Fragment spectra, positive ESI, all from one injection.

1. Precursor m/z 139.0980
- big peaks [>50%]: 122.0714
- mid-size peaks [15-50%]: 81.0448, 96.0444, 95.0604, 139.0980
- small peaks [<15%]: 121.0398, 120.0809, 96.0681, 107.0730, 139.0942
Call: Composition C6H11N4+; not identified further. Retention 14 s.
Peaks: 81.0448 = C4H5N2+ (C2H6N2 lost); 95.0604 = C5H7N2+ (CH4N2 lost); 122.0714 = C6H8N3+ (NH3 lost); 139.0980 = precursor

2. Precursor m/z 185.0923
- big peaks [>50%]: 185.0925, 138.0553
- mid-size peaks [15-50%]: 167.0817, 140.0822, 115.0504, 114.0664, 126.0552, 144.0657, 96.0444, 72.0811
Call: Composition C8H13N2O3+; not identified further. Retention 18 s.
Peaks: 72.0811 = C4H10N+ (C4H3NO3 lost); 96.0444 = C5H6NO+ (C3H7NO2 lost); 115.0504 = C4H7N2O2+ (C4H6O lost); 126.0552 = C6H8NO2+ (C2H5NO lost); 138.0553 = C7H8NO2+ (CH5NO lost); 144.0657 = C6H10NO3+ (C2H3N lost); 167.0817 = C8H11N2O2+ (H2O lost); 185.0925 = precursor

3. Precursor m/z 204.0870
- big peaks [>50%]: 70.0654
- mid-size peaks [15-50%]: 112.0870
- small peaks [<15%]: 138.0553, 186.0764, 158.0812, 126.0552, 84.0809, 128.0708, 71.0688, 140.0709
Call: C8H14NO5+; most likely C8H13NO5 as [M+H]+. No structure assigned. Class: Carboxylic acids and derivatives. Retention 19 s.
Peaks: 70.0654 = C4H8N+ (C4H6O5 lost); 84.0809 = C5H10N+ (C3H4O5 lost); 126.0552 = C6H8NO2+ (C2H6O3 lost); 128.0708 = C6H10NO2+ (C2H4O3 lost); 138.0553 = C7H8NO2+ (CH6O3 lost); 140.0709 = C7H10NO2+ (CH2O2 + H2O lost); 158.0812 = C7H12NO3+ (CH2O2 lost); 186.0764 = C8H12NO4+ (H2O lost)

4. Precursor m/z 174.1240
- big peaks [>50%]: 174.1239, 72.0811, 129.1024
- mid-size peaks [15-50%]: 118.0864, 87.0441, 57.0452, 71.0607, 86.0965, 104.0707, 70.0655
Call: C7H16N3O2+; most likely C7H15N3O2 as [M+H]+. No structure assigned. Retention 22 s.
Chance of each structure for C7H15N3O2 [M+H]+: CN=C(N)NC(C(=O)O)C(C)C (in silico) 5%; CN=C(NC)NCCCC(=O)O (in silico) 4%; NIO, CC(=N)NCCCC(N)C(=O)O 4%; something else 87%
Peaks: 57.0452 = C2H5N2+ (C5H11NO2 lost); 70.0655 = C4H8N+ (C3H8N2O2 lost); 71.0607 = C3H7N2+ (C4H9NO2 lost); 72.0811 = C4H10N+ (C3H6N2O2 lost); 86.0965 = C5H12N+ (C2H4N2O2 lost); 87.0441 = C4H7O2+ (C3H9N3 lost); 104.0707 = C4H10NO2+ (C3H6N2 lost); 118.0864 = C5H12NO2+ (C2H4N2 lost); 129.1024 = C6H13N2O+ (CH3NO lost); 174.1239 = precursor

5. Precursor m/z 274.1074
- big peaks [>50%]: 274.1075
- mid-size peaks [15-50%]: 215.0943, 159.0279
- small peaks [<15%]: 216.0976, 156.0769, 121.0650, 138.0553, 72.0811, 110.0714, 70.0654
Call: No confident match or formula. Retention 24 s.

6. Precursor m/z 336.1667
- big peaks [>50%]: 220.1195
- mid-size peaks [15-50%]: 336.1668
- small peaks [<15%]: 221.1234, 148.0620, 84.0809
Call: C15H22N5O4+; most likely C15H21N5O4 as [M+H]+. No structure assigned. Retention 25 s.
Peaks: 148.0620 = C6H6N5+ (C9H16O4 lost); 220.1195 = C10H14N5O+ (C5H8O3 lost); 336.1668 = precursor

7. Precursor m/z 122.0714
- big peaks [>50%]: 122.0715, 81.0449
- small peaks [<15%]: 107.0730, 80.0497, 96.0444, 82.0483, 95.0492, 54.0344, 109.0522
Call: Composition C6H8N3+; not identified further. Possibly formed in the source. Retention 27 s.
Peaks: 54.0344 = C3H4N+ (C3H4N2 lost); 80.0497 = C5H6N+ (CH2N2 lost); 81.0449 = C4H5N2+ (C2H3N lost); 122.0715 = precursor

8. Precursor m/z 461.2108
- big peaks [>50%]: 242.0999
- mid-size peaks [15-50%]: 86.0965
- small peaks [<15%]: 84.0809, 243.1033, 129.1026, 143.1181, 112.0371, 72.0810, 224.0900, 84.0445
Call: Composition C18H34N2NaO10+; not identified further. Retention 38 s.
Peaks: 72.0810 = C4H10N+; 84.0445 = C4H6NO+; 84.0809 = C5H10N+; 86.0965 = C5H12N+; 112.0371 = C3H7NNaO2+; 129.1026 = C6H13N2O+; 143.1181 = C7H15N2O+; 224.0900 = C9H15NNaO4+; 242.0999 = C9H17NNaO5+

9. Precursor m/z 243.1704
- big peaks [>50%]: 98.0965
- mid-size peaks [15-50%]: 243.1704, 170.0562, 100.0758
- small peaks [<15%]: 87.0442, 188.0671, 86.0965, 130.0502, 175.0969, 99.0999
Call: C12H23N2O3+; most likely C12H22N2O3 as [M+H]+. No structure assigned. Retention 43 s.
Peaks: 86.0965 = C5H12N+ (C7H11NO3 lost); 87.0442 = C4H7O2+ (C8H16N2O lost); 98.0965 = C6H12N+ (C6H11NO3 lost); 100.0758 = C5H10NO+ (C7H13NO2 lost); 130.0502 = C5H8NO3+ (C7H15N lost); 243.1704 = precursor

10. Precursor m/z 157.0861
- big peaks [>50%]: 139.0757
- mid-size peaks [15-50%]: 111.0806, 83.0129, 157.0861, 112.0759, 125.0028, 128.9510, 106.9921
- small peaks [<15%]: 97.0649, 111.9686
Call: C8H13O3+; most likely C8H12O3 as [M+H]+. No structure assigned. Retention 45 s.
Peaks: 83.0129 = C4H3O2+ (C4H10O lost); 97.0649 = C6H9O+ (C2H4O2 lost); 111.0806 = C7H11O+ (CH2O2 lost); 139.0757 = C8H11O2+ (H2O lost); 157.0861 = precursor

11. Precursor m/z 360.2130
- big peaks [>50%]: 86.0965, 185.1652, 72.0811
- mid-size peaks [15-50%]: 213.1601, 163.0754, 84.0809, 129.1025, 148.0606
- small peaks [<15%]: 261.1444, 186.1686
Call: C16H30N3O6+; most likely C16H29N3O6 as [M+H]+. No structure assigned. Retention 50 s.
Chance of each structure for C16H29N3O6 [M+H]+: Val-Leu-Glu, CC(C)CC(NC(=O)C(N)C(C)C)C(=O)NC(CCC(=O)O)C(=O)O 12%; something else 88%
Peaks: 72.0811 = C4H10N+; 84.0809 = C5H10N+; 86.0965 = C5H12N+; 129.1025 = C6H13N2O+; 148.0606 = C5H10NO4+; 163.0754 = C10H11O2+ (C6H19N3O4 lost); 185.1652 = C10H21N2O+ (C6H9NO5 lost); 213.1601 = C11H21N2O2+ (C5H9NO4 lost); 261.1444 = C11H21N2O5+ (C5H9NO lost)

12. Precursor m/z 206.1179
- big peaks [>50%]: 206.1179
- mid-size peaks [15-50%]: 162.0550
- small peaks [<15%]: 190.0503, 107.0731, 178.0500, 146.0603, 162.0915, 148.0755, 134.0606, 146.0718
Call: Ion formula probably C12H16NO2+. Retention 52 s.
Peaks: 146.0603 = C9H8NO+ (C3H8O lost); 162.0550 = C9H8NO2+ (C3H8 lost); 162.0915 = C10H12NO+ (C2H4O lost); 206.1179 = precursor

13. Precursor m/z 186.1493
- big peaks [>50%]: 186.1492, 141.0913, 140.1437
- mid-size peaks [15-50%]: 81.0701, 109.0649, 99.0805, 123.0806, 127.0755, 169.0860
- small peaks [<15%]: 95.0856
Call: C10H20NO2+; most likely C10H19NO2 as [M+H]+. No structure assigned. Retention 53 s.
Peaks: 81.0701 = C6H9+ (C4H11NO2 lost); 95.0856 = C7H11+ (C3H9NO2 lost); 99.0805 = C6H11O+ (C4H9NO lost); 109.0649 = C7H9O+ (C3H11NO lost); 123.0806 = C8H11O+ (C2H9NO lost); 127.0755 = C7H11O2+ (C3H9N lost); 140.1437 = C9H18N+ (CH2O2 lost); 141.0913 = C8H13O2+ (C2H7N lost); 186.1492 = precursor

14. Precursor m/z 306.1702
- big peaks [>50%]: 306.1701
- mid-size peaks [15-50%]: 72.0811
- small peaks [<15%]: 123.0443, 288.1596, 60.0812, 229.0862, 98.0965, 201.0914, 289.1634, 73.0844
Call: Ion formula probably C17H24NO4+. Retention 56 s.
Peaks: 60.0812 = C3H10N+; 72.0811 = C4H10N+; 98.0965 = C6H12N+; 123.0443 = C7H7O2+ (C10H17NO2 lost); 201.0914 = C13H13O2+ (C4H11NO2 lost); 229.0862 = C14H13O3+ (C3H11NO lost); 288.1596 = C17H22NO3+ (H2O lost); 306.1701 = precursor

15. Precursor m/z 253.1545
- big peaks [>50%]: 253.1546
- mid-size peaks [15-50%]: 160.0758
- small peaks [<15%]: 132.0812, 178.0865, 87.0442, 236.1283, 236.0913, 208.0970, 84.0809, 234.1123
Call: Ion formula probably C13H21N2O3+. Retention 60 s.
Peaks: 84.0809 = C5H10N+ (C8H11NO3 lost); 87.0442 = C4H7O2+ (C9H14N2O lost); 132.0812 = C9H10N+ (C4H11NO3 lost); 160.0758 = C10H10NO+ (C3H11NO2 lost); 178.0865 = C10H12NO2+ (C3H9NO lost); 208.0970 = C11H14NO3+ (C2H7N lost); 236.1283 = C13H18NO3+ (NH3 lost); 253.1546 = precursor

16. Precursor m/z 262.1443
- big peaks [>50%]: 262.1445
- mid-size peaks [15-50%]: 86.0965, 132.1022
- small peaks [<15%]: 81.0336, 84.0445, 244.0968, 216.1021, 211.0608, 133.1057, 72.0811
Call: Composition C15H20NO3+; not identified further. Retention 62 s.
Peaks: 72.0811 = C4H10N+ (C11H10O3 lost); 81.0336 = C5H5O+ (C10H15NO2 lost); 84.0445 = C4H6NO+ (C11H14O2 lost); 86.0965 = C5H12N+ (C10H8O3 lost); 132.1022 = C6H14NO2+ (C9H6O lost); 216.1021 = C13H14NO2+ (C2H6O lost); 262.1445 = precursor

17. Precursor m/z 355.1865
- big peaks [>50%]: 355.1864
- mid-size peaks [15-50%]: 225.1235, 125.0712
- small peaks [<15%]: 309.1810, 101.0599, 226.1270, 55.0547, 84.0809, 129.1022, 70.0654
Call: Ion formula probably C17H27N2O6+. Retention 62 s.
Chance of each structure for C17H26N2O6 [M+H]+: CC(C)(CO)C(O)C(=O)NCCC(=O)NCCc1ccc(O)c(O)c1 7%; CC(C)CC1C(=O)N2CCCC2C2(O)OC(C(=O)O)(C(C)C)C(=O)N12 3%; something else 90%
Peaks: 55.0547 = C4H7+; 70.0654 = C4H8N+; 84.0809 = C5H10N+; 101.0599 = C5H9O2+; 125.0712 = C6H9N2O+; 129.1022 = C6H13N2O+; 225.1235 = C11H17N2O3+ (C6H10O3 lost); 309.1810 = C16H25N2O4+ (CH2O2 lost); 355.1864 = precursor

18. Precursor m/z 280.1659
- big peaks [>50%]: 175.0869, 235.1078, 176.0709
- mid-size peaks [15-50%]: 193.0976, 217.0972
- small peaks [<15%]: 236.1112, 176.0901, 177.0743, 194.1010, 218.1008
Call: Composition C14H22N3O3+; not identified further. Retention 63 s.
Peaks: 175.0869 = C10H11N2O+ (C4H11NO2 lost); 176.0709 = C10H10NO2+ (C4H12N2O lost); 193.0976 = C10H13N2O2+ (C4H9NO lost); 217.0972 = C12H13N2O2+ (C2H9NO lost); 235.1078 = C12H15N2O3+ (C2H7N lost)

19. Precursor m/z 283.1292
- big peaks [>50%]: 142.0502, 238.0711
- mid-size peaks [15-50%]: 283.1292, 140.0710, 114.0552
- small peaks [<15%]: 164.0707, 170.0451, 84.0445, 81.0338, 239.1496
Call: Composition C13H19N2O5+; not identified further. Retention 67 s.
Peaks: 81.0338 = C5H5O+; 84.0445 = C4H6NO+ (C9H13NO4 lost); 114.0552 = C5H8NO2+ (C8H11NO3 lost); 140.0710 = C7H10NO2+ (C6H9NO3 lost); 142.0502 = C6H8NO3+ (C7H11NO2 lost); 164.0707 = C9H10NO2+ (C4H9NO3 lost); 170.0451 = C7H8NO4+ (C6H11NO lost); 238.0711 = C11H12NO5+ (C2H7N lost); 283.1292 = precursor

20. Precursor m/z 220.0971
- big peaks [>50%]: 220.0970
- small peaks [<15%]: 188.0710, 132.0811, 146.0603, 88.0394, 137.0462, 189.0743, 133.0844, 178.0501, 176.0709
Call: Composition C12H14NO3+; not identified further. Retention 70 s.
Peaks: 88.0394 = C3H6NO2+ (C9H8O lost); 132.0811 = C9H10N+ (C3H4O3 lost); 146.0603 = C9H8NO+ (C3H6O2 lost); 176.0709 = C10H10NO2+ (C2H4O lost); 178.0501 = C9H8NO3+ (C3H6 lost); 188.0710 = C11H10NO2+ (CH4O lost); 220.0970 = precursor

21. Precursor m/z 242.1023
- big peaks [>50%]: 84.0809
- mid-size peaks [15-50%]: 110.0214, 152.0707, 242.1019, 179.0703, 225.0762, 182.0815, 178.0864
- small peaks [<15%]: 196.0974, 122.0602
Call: Composition C11H16NO5+; not identified further. Retention 71 s.
Peaks: 84.0809 = C5H10N+ (C6H6O5 lost); 122.0602 = C7H8NO+ (C4H8O4 lost); 152.0707 = C8H10NO2+ (C3H6O3 lost); 178.0864 = C10H12NO2+ (CH2O2 + H2O lost); 179.0703 = C10H11O3+ (CH5NO2 lost); 182.0815 = C9H12NO3+ (C2H4O2 lost); 196.0974 = C10H14NO3+ (CH2O2 lost); 225.0762 = C11H13O5+ (NH3 lost); 242.1019 = precursor

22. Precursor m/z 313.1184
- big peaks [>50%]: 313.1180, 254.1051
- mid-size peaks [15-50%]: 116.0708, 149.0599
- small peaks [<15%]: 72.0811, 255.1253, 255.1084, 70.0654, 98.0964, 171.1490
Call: C17H17N2O4+ fits the precursor and fragments; [M+H]+ of C17H16N2O4. Structure not assigned. Retention 81 s.
Peaks: 70.0654 = C4H8N+; 72.0811 = C4H10N+; 116.0708 = C5H10NO2+ (C12H7NO2 lost); 149.0599 = C9H9O2+ (C8H8N2O2 lost); 254.1051 = C15H14N2O2+•; 255.1253 = C16H17NO2+•; 313.1180 = precursor

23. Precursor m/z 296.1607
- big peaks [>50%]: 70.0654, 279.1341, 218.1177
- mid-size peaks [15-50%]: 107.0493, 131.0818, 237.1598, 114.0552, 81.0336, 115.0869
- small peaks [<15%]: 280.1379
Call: Composition C14H22N3O4+; not identified further. Retention 84 s.
Peaks: 70.0654 = C4H8N+; 81.0336 = C5H5O+; 107.0493 = C7H7O+ (C7H15N3O3 lost); 114.0552 = C5H8NO2+ (C9H14N2O2 lost); 115.0869 = C5H11N2O+ (C9H11NO3 lost); 131.0818 = C5H11N2O2+ (C9H11NO2 lost); 218.1177 = C13H16NO2+ (CH6N2O2 lost); 237.1598 = C13H21N2O2+ (CHNO2 lost); 279.1341 = C14H19N2O4+ (NH3 lost)

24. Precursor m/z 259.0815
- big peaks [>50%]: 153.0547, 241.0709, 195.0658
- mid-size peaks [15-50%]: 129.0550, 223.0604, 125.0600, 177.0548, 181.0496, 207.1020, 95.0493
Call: Composition C11H15O7+; not identified further. Retention 86 s.
Peaks: 95.0493 = C6H7O+ (C5H8O6 lost); 125.0600 = C7H9O2+ (C4H6O5 lost); 129.0550 = C6H9O3+ (C5H6O4 lost); 153.0547 = C8H9O3+ (C3H6O4 lost); 177.0548 = C10H9O3+ (CH6O4 lost); 181.0496 = C9H9O4+ (C2H6O3 lost); 195.0658 = C10H11O4+ (CH2O2 + H2O lost); 223.0604 = C11H11O5+ (2 H2O lost); 241.0709 = C11H13O6+ (H2O lost)

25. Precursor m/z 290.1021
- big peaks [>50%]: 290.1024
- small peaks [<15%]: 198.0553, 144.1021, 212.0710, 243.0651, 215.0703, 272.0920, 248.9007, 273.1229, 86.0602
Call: Ion formula probably C15H16NO5+. Retention 88 s.
Peaks: 86.0602 = C4H8NO+; 198.0553 = C12H8NO2+ (C3H8O3 lost); 212.0710 = C13H10NO2+ (C2H6O3 lost); 215.0703 = C13H11O3+ (C2H5NO2 lost); 243.0651 = C14H11O4+ (CH5NO lost); 272.0920 = C15H14NO4+ (H2O lost); 290.1024 = precursor

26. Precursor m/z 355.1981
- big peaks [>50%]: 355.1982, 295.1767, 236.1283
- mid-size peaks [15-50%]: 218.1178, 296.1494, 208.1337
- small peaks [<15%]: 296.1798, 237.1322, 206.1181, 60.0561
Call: Formula C16H26N4O5 ([M+H]+), rings plus double bonds: 6. No structure assigned. Retention 93 s.
Peaks: 206.1181 = C12H16NO2+ (C4H11N3O3 lost); 208.1337 = C12H18NO2+ (C4H9N3O3 lost); 218.1178 = C13H16NO2+ (C3H11N3O3 lost); 236.1283 = C13H18NO3+ (C3H9N3O2 lost); 295.1767 = C14H23N4O3+ (C2H4O2 lost); 296.1494 = C15H22NO5+ (CH5N3 lost); 355.1982 = precursor

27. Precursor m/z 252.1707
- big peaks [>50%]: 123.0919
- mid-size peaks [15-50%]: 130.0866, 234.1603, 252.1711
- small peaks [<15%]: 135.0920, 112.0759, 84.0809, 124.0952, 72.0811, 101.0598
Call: Composition C13H22N3O2+; not identified further. Retention 93 s.
Peaks: 72.0811 = C4H10N+ (C9H12N2O2 lost); 84.0809 = C5H10N+ (C8H12N2O2 lost); 112.0759 = C6H10NO+ (C7H12N2O lost); 123.0919 = C7H11N2+ (C6H11NO2 lost); 130.0866 = C6H12NO2+ (C7H10N2 lost); 135.0920 = C8H11N2+ (C5H11NO2 lost); 234.1603 = C13H20N3O+ (H2O lost); 252.1711 = precursor

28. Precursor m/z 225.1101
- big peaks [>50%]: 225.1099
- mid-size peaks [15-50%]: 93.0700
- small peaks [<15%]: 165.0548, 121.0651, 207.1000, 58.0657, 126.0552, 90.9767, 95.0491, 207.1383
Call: C10H18NaO4+; most likely C10H18O4 as [M+Na]+. No structure assigned. Retention 98 s.
Peaks: 93.0700 = C7H9+ (C3H9NaO4 lost); 95.0491 = C6H7O+ (C4H11NaO3 lost); 121.0651 = C8H9O+ (C2H9NaO3 lost); 207.1000 = C10H16NaO3+ (H2O lost); 225.1099 = precursor

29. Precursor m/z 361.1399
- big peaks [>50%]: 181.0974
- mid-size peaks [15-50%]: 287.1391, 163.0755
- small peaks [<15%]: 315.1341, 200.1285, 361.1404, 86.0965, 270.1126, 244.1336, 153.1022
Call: C18H21N2O6+; most likely C18H20N2O6 as [M+H]+. No structure assigned. Retention 101 s.
Peaks: 86.0965 = C5H12N+; 153.1022 = C8H13N2O+; 163.0755 = C10H11O2+ (C8H10N2O4 lost); 181.0974 = C9H13N2O2+ (C9H8O4 lost); 244.1336 = C15H18NO2+ (C3H3NO4 lost); 270.1126 = C16H16NO3+ (C2H5NO3 lost); 287.1391 = C16H19N2O3+ (C2H2O3 lost); 315.1341 = C17H19N2O4+ (CH2O2 lost); 361.1404 = precursor

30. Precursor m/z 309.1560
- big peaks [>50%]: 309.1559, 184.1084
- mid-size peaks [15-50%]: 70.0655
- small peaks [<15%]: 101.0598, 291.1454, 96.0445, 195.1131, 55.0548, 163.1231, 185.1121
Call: Ion formula probably C14H21N4O4+. Retention 105 s.
Chance of each structure for C14H20N4O4 [M+H]+: O=C1NCC(=O)N2CCCC2C(=O)NCC(=O)N2CCCC12 34%; O=C1CNC(=O)C2CCCN2C(=O)C2CCCN2C(=O)CN1 (in silico) 6%; something else 60%
Peaks: 55.0548 = C4H7+; 70.0655 = C4H8N+; 96.0445 = C5H6NO+; 101.0598 = C5H9O2+; 163.1231 = C10H15N2+ (C4H6N2O4 lost); 184.1084 = C8H14N3O2+ (C6H7NO2 lost); 195.1131 = C10H15N2O2+ (C4H6N2O2 lost); 291.1454 = C14H19N4O3+ (H2O lost); 309.1559 = precursor

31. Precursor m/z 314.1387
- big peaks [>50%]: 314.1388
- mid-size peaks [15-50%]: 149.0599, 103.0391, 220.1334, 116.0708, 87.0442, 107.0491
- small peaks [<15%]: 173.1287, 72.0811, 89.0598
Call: Composition C18H20NO4+; not identified further. Retention 113 s.
Peaks: 72.0811 = C4H10N+; 87.0442 = C4H7O2+; 103.0391 = C4H7O3+; 107.0491 = C7H7O+; 116.0708 = C5H10NO2+ (C13H10O2 lost); 149.0599 = C9H9O2+ (C9H11NO2 lost); 314.1388 = precursor

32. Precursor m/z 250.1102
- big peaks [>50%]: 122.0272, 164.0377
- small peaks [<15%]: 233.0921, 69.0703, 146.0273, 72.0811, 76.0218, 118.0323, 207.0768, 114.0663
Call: C10H20NO4S+; most likely C10H19NO4S as [M+H]+. No structure assigned. Retention 117 s.
Chance of each structure for C10H19NO4S [M+H]+: N-acetylfelinine*, CC(=O)NC(CSC(C)(C)CCO)C(=O)O 17%; CC(=O)NC(CSCCC(C)(C)O)C(=O)O 4%; something else 79%
Peaks: 69.0703 = C5H9+ (C5H11NO4S lost); 72.0811 = C4H10N+ (C6H10O4S lost); 76.0218 = C2H6NS+ (C8H14O4 lost); 118.0323 = C4H8NOS+ (C6H12O3 lost); 122.0272 = C3H8NO2S+ (C7H12O2 lost); 146.0273 = C5H8NO2S+ (C5H12O2 lost); 164.0377 = C5H10NO3S+ (C5H10O lost)

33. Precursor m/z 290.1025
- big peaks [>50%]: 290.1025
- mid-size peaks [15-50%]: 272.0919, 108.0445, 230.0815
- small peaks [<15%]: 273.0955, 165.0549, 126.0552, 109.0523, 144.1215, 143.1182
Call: Composition C15H16NO5+; not identified further. Retention 120 s.
Peaks: 108.0445 = C6H6NO+ (C9H10O4 lost); 109.0523 = C6H7NO+•; 126.0552 = C6H8NO2+ (C9H8O3 lost); 165.0549 = C9H9O3+ (C6H7NO2 lost); 230.0815 = C13H12NO3+ (C2H4O2 lost); 272.0919 = C15H14NO4+ (H2O lost); 290.1025 = precursor

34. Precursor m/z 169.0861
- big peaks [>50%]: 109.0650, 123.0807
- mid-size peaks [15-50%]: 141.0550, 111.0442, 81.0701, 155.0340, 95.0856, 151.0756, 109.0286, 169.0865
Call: Unassigned. Retention 122 s.

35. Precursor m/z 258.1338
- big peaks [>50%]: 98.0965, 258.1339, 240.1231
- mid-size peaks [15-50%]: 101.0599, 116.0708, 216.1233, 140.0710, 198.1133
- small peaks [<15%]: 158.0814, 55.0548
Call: Composition C12H20NO5+; not identified further. Retention 124 s.
Peaks: 55.0548 = C4H7+; 98.0965 = C6H12N+ (C6H8O5 lost); 101.0599 = C5H9O2+ (C7H11NO3 lost); 116.0708 = C5H10NO2+ (C7H10O3 lost); 140.0710 = C7H10NO2+ (C5H10O3 lost); 158.0814 = C7H12NO3+ (C5H8O2 lost); 198.1133 = C10H16NO3+ (C2H4O2 lost); 216.1233 = C10H18NO4+ (C2H2O lost); 240.1231 = C12H18NO4+ (H2O lost); 258.1339 = precursor

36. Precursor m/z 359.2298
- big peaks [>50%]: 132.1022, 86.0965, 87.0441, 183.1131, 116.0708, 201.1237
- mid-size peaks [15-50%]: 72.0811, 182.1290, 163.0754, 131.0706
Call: C16H31N4O5+; most likely C16H30N4O5 as [M+H]+. No structure assigned. Retention 127 s.
Peaks: 72.0811 = C4H10N+; 86.0965 = C5H12N+; 87.0441 = C4H7O2+; 116.0708 = C5H10NO2+; 131.0706 = C6H11O3+; 132.1022 = C6H14NO2+; 163.0754 = C10H11O2+ (C6H20N4O3 lost); 182.1290 = C9H16N3O+ (C7H15NO4 lost); 183.1131 = C9H15N2O2+ (C7H16N2O3 lost); 201.1237 = C9H17N2O3+ (C7H14N2O2 lost)

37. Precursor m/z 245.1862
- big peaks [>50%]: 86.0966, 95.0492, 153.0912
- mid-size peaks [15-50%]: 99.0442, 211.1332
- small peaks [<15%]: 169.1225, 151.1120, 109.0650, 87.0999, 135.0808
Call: Composition C12H25N2O3+; not identified further. Possibly formed in the source. Retention 128 s.
Peaks: 86.0966 = C5H12N+ (C7H13NO3 lost); 95.0492 = C6H7O+ (C6H18N2O2 lost); 99.0442 = C5H7O2+ (C7H18N2O lost); 109.0650 = C7H9O+ (C5H16N2O2 lost); 135.0808 = C9H11O+ (C3H14N2O2 lost); 151.1120 = C10H15O+ (C2H10N2O2 lost); 153.0912 = C9H13O2+ (C3H12N2O lost); 169.1225 = C10H17O2+ (C2H8N2O lost)

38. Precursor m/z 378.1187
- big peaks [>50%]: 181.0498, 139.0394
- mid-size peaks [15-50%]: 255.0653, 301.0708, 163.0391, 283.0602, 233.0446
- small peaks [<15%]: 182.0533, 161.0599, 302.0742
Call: Composition C18H20NO8+; not identified further. Retention 139 s.
Peaks: 139.0394 = C7H7O3+; 161.0599 = C10H9O2+; 163.0391 = C9H7O3+; 181.0498 = C9H9O4+ (C9H11NO4 lost); 233.0446 = C12H9O5+ (C6H11NO3 lost); 255.0653 = C15H11O4+ (C3H9NO4 lost); 283.0602 = C16H11O5+ (C2H9NO3 lost); 301.0708 = C16H13O6+ (C2H7NO2 lost)

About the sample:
Organism: Homo sapiens
Acquired on: Q Exactive
Study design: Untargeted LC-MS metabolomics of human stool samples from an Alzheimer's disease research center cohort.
This injection: material: stool
Dataset: U19 Stanford ADRC Samples
Accession: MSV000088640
